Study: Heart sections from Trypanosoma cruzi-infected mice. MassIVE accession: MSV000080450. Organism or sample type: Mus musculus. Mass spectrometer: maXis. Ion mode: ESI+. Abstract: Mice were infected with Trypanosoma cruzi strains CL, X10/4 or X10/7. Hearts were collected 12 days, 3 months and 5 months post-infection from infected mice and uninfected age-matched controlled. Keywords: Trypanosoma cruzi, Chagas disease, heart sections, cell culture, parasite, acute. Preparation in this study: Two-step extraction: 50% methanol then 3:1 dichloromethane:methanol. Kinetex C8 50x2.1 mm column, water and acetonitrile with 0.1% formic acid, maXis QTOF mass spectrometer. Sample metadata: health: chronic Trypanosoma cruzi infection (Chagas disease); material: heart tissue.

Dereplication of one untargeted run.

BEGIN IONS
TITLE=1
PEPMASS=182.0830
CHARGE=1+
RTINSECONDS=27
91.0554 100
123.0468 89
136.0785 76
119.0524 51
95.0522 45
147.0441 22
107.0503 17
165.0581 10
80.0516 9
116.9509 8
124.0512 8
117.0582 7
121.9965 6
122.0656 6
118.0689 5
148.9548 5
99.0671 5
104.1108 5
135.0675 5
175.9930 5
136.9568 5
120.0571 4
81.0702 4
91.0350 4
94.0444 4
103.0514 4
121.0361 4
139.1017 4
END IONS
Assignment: Level 2: Tyrosine | C9H11NO3 | [M+H]+ | O=C(O)C(N)Cc1ccc(O)cc1.
Assigned peaks: 81.0702 C6H9+; 91.0554 C7H7+ benzyl/tropylium; 107.0503 C7H7O+ hydroxybenzyl; 147.0441 C9H7O2+ (loss of H2O + NH3)

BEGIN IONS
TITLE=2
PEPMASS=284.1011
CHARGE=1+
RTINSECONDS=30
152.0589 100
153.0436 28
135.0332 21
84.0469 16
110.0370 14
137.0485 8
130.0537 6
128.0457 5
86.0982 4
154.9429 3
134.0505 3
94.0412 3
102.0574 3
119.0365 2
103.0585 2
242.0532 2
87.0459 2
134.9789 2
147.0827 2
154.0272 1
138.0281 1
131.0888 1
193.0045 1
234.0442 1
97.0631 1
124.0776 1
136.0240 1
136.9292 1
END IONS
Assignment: Ion C10H14N5O5+, likely [M+H]+ of C10H13N5O5; structure open. (p = 0.96).
Candidates for C10H13N5O5 [M+H]+, with the chance of each: Guanosine, Nc1nc2c(ncn2C2OC(CO)C(O)C2O)c(=O)[nH]1 0.41; none of these 0.59
Assigned peaks: 128.0457 C4H6N3O2+

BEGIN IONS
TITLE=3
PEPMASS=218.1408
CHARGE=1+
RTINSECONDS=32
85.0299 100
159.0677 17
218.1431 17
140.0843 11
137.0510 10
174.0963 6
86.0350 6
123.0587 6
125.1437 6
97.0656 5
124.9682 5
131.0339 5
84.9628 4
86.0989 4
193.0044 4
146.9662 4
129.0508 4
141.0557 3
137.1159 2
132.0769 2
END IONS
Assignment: Ion formula probably C10H20NO4+. (p = 0.90).
Assigned peaks: 85.0299 C4H5O2+; 97.0656 C6H9O+; 131.0339 C5H7O4+ (loss of C5H13N)

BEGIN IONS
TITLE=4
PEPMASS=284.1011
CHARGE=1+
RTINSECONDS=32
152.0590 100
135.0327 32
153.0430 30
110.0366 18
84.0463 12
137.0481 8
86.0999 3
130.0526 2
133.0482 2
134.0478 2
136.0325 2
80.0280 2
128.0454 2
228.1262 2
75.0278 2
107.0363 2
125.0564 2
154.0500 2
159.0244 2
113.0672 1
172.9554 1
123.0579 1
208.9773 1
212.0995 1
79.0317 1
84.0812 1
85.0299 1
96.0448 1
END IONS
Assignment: Ion C10H14N5O5+, likely [M+H]+ of C10H13N5O5; structure open. (p = 0.96).
Candidates for C10H13N5O5 [M+H]+, with the chance of each: Guanosine, Nc1nc2c(ncn2C2OC(CO)C(O)C2O)c(=O)[nH]1 0.42; none of these 0.58

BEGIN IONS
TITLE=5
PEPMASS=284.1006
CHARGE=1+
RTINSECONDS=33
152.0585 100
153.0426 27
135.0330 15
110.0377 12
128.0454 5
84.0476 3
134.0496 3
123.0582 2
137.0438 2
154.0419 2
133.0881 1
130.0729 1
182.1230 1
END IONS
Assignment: Ion C10H14N5O5+, likely [M+H]+ of C10H13N5O5; structure open. (p = 1.00).
Candidates for C10H13N5O5 [M+H]+, with the chance of each: Guanosine, Nc1nc2c(ncn2C2OC(CO)C(O)C2O)c(=O)[nH]1 0.43; none of these 0.57
Assigned peaks: 128.0454 C4H6N3O2+

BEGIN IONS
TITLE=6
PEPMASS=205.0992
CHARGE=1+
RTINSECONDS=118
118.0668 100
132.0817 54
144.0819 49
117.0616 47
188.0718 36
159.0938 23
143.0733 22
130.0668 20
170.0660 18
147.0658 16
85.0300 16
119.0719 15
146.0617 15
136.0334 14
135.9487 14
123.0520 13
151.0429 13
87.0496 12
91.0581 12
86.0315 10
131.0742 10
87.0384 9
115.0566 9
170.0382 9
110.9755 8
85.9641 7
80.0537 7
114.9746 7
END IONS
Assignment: Ion formula C11H13N2O2+; adduct and structure open. (p = 0.92).
Candidates for C11H12N2O2 [M+H]+, with the chance of each: Tryptophan, NC(Cc1c[nH]c2ccccc12)C(=O)O 0.22; none of these 0.78
Assigned peaks: 85.0300 C4H5O2+; 118.0668 C8H8N+ (loss of C3H5NO2); 130.0668 C9H8N+ (loss of C2H5NO2); 132.0817 C9H10N+ (loss of C2H3NO2); 144.0819 C10H10N+ (loss of CH3NO2); 146.0617 C9H8NO+ (loss of C2H5NO); 188.0718 C11H10NO2+ (loss of NH3)

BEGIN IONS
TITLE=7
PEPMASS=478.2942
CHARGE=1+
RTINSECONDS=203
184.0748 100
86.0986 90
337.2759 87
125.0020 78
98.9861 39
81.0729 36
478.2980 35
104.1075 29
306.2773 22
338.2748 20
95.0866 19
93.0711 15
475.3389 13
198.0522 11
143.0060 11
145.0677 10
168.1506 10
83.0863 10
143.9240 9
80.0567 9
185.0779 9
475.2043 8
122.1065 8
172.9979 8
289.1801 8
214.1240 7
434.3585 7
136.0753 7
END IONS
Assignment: Ion formula C23H45NO7P+; adduct and structure open. (p = 1.00).
Assigned peaks: 83.0863 C6H11+; 93.0711 C7H9+; 95.0866 C7H11+; 104.1075 C5H14NO+; 136.0753 C8H10NO+; 198.0522 C5H13NO5P+; 214.1240 C14H16NO+; 306.2773 C20H36NO+; 337.2759 C21H37O3+; 478.2980 precursor

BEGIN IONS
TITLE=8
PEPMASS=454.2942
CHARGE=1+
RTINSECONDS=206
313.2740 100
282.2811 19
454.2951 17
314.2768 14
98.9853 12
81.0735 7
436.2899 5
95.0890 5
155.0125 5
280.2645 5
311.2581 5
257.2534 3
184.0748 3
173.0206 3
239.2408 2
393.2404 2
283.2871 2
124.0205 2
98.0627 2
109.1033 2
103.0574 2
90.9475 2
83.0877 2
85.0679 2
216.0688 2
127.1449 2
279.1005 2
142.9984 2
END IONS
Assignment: lysophosphatidylethanolamine; LPE 16:0; C21H44NO7P; [M+H]+. The spectrum gives chain length, not branching or attachment site.
Assigned peaks: 98.9853 H4O4P+; 280.2645 C18H34NO+; 282.2811 C18H36NO+; 311.2581 C19H35O3+; 313.2740 C19H37O3+; 454.2951 precursor

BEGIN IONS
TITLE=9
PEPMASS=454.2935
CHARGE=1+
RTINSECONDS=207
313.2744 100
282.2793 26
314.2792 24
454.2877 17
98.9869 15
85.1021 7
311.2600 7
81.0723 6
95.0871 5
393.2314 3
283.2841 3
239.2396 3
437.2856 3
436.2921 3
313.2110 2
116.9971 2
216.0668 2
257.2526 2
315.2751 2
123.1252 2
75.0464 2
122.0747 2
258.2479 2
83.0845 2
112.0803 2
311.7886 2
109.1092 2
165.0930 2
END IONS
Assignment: LPE 16:0, C21H44NO7P, [M+H]+; lysophosphatidylethanolamine by its class-specific fragments.
Assigned peaks: 85.1021 C6H13+; 95.0871 C7H11+; 282.2793 C18H36NO+; 311.2600 C19H35O3+; 313.2744 C19H37O3+

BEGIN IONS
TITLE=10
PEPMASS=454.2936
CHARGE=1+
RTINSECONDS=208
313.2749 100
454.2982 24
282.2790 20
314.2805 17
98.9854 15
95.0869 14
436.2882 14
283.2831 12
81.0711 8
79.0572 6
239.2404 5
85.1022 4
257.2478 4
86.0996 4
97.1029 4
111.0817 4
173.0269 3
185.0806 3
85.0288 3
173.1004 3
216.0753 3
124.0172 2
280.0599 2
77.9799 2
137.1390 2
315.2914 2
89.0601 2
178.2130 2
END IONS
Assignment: Fragments are those of a lysophosphatidylethanolamine. Mass fits LPE 16:0, C21H44NO7P, as [M+H]+.
Assigned peaks: 81.0711 C6H9+; 85.1022 C6H13+; 95.0869 C7H11+; 98.9854 H4O4P+; 257.2478 C16H33O2+; 282.2790 C18H36NO+; 313.2749 C19H37O3+; 454.2982 precursor

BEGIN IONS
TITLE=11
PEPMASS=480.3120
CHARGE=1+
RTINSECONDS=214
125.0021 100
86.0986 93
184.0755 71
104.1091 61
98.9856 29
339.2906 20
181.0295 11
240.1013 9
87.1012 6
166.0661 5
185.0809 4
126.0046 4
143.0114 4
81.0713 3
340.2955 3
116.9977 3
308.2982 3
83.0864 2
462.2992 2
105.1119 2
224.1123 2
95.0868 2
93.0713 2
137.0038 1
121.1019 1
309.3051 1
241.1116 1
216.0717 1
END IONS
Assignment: Ion formula C23H47NO7P+; adduct and structure open. (p = 1.00).
Assigned peaks: 98.9856 H4O4P+; 166.0661 C12H8N+; 184.0755 C12H10NO+; 339.2906 C21H39O3+

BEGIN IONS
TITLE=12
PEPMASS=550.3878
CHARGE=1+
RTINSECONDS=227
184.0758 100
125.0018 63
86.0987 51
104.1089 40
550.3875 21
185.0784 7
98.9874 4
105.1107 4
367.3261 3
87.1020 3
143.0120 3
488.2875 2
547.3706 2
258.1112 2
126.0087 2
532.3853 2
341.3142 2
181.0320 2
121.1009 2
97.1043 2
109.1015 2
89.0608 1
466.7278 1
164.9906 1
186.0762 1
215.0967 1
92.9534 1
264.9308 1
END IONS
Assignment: Ion formula C28H57NO7P+; adduct and structure open. (p = 1.00).
Assigned peaks: 184.0758 C12H10NO+; 550.3875 precursor

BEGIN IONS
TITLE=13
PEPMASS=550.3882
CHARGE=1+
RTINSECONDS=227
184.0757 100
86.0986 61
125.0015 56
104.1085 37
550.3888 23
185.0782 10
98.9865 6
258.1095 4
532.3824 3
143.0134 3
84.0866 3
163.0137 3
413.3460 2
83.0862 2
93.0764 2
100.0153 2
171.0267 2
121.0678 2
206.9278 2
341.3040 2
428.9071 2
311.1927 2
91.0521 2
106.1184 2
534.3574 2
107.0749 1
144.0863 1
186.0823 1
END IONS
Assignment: [M+H]+ of LPC 20:1, C28H56NO7P (rule-based lipid annotation).
Assigned peaks: 104.1085 C5H14NO+; 125.0015 C2H6O4P+; 184.0757 C12H10NO+; 550.3888 precursor

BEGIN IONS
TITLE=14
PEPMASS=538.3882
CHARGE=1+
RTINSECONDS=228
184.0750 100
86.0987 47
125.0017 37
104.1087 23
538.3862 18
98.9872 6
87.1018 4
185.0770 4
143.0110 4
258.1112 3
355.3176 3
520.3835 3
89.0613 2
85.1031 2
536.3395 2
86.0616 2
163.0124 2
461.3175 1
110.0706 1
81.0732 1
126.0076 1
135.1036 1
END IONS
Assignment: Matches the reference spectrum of LPC 19:0: C27H56NO7P, ion [M+H]+.
Assigned peaks: 104.1087 C5H14NO+; 538.3862 precursor

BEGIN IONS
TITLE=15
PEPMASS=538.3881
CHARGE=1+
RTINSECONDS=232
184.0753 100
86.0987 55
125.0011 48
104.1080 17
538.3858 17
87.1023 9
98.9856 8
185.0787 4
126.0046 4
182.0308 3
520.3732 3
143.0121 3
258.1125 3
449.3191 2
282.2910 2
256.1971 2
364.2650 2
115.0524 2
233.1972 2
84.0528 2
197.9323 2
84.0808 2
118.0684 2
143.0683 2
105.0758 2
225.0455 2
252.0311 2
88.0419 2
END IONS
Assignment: Lipid: LPC 19:0 (C27H56NO7P, [M+H]+).
Assigned peaks: 98.9856 H4O4P+; 104.1080 C5H14NO+; 125.0011 C2H6O4P+; 538.3858 precursor

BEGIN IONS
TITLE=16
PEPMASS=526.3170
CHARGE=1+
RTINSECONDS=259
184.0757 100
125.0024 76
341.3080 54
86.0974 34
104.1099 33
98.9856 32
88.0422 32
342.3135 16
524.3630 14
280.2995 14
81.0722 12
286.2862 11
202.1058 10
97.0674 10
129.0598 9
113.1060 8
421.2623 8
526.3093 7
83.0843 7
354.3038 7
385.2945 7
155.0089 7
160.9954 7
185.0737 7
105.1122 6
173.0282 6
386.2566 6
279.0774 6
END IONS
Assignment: Ion formula C24H49NO9P+; adduct and structure open. (p = 0.99).
Assigned peaks: 83.0843 C6H11+; 86.0974 C5H12N+; 98.9856 H4O4P+; 155.0089 C3H8O5P+; 184.0757 C12H10NO+; 202.1058 C9H16NO4+; 279.0774 C14H16O4P+; 280.2995 C19H38N+; 341.3080 C21H41O3+; 385.2945 C22H41O5+; 386.2566 C20H36NO6+; 421.2623 C24H37O6+; 526.3093 precursor

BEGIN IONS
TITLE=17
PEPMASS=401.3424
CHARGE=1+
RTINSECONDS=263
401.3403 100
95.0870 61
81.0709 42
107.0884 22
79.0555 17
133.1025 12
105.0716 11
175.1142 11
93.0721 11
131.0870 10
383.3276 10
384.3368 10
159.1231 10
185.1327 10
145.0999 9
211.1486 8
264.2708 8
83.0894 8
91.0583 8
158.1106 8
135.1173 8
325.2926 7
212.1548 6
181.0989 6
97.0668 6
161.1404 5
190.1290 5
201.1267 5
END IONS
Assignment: Ion formula C27H45O2+; adduct and structure open. (p = 0.99).
Candidates for C27H44O2 [M+H]+, with the chance of each: alfacalcidol, C=C1C(=CC=C2CCCC3(C)C2CCC3C(C)CCCC(C)C)CC(O)CC1O 0.21; 7-Oxocholesterol, CC(C)CCCC(C)C1CCC2C3C(=O)C=C4CC(O)CCC4(C)C3CCC12C 0.06; CC(C)CCCC(C)C1CCC2C3CC=C4CC(O)CCC4(C=O)C3CCC12C 0.04; none of these 0.69
Assigned peaks: 79.0555 C6H7+; 81.0709 C6H9+; 95.0870 C7H11+; 105.0716 C8H9+; 131.0870 C10H11+; 133.1025 C10H13+; 135.1173 C10H15+; 145.0999 C11H13+; 185.1327 C14H17+; 201.1267 C14H17O+; 211.1486 C16H19+; 325.2926 C24H37+ (loss of C3H8O2); 383.3276 C27H43O+ (loss of H2O); 401.3403 precursor

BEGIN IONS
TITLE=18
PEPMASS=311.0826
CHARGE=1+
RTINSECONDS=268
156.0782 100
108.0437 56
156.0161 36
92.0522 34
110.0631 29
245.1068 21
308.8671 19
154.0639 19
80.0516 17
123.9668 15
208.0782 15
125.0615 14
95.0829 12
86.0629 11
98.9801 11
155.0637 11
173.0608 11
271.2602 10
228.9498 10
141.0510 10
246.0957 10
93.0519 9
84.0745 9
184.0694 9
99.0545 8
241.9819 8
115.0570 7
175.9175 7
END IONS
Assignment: Level 3: C12H14N4O4S | [M+H]+ | Sulfadimethoxine or isomer | COc1cc(NS(=O)(=O)c2ccc(N)cc2)nc(OC)n1.
Assigned peaks: 92.0522 C3H10NS+; 99.0545 C4H7N2O+; 108.0437 C6H6NO+; 125.0615 C7H9O2+; 155.0637 C7H11N2S+

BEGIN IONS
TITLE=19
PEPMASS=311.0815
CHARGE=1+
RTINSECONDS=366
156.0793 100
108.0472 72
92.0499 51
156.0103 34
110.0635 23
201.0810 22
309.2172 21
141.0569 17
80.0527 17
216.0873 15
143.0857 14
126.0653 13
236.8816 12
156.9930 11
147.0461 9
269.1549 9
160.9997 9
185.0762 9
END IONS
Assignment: Formula C12H14N4O4S, ion [M+H]+. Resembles Sulfadimethoxine (c1cc(S(=O)(=O)Nc2cc(OC)nc(OC)n2)ccc1N) but not peak for peak; possibly an isomer. Alternative with the same formula: Sulfadoxine (COc1ncnc(NS(=O)(=O)c2ccc(N)cc2)c1OC).
Assigned peaks: 92.0499 C6H6N+; 108.0472 C3H10NOS+; 126.0653 C5H8N3O+; 156.0793 C11H10N+
